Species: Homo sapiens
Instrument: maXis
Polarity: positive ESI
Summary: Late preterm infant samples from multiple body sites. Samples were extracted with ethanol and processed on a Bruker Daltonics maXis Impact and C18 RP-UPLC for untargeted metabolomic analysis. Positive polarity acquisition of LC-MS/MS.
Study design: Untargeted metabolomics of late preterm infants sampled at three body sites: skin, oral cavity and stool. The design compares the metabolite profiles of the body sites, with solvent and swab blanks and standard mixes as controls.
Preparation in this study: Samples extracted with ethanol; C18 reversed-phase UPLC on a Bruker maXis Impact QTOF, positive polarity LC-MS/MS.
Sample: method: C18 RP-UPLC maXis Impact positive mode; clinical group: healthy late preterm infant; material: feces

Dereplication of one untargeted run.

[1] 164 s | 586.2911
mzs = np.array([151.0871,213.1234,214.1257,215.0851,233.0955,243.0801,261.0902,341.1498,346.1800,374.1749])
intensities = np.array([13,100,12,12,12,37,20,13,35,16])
ann = ["C8H11N2O+","C10H17N2O3+","","","","","C10H17N2O4S+","C11H25N4O6S+","",""]
Annotation: Likely formula C26H43N5O8S ([M+H]+, ion C26H44N5O8S+).

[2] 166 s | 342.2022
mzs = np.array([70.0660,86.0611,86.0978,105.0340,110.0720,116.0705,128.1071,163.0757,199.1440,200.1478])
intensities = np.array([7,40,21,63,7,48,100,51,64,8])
ann = ["C4H8N+","C4H8NO+","","C7H5O+","C5H8N3+","C5H10NO2+","C7H14NO+","C10H11O2+","C10H19N2O2+",""]
Annotation: Composition C16H28N3O5+; not identified further. Another ion of the same compound would help confirm this.

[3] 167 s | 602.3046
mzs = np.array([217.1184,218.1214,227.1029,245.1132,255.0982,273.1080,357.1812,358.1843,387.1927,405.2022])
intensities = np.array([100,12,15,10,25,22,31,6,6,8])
ann = ["C9H17N2O4+","","C10H15N2O4+","C10H17N2O5+","C11H15N2O5+","C11H17N2O6+","","","","C21H29N2O6+"]
Annotation: Likely formula C26H43N5O11 ([M+H]+, ion C26H44N5O11+).
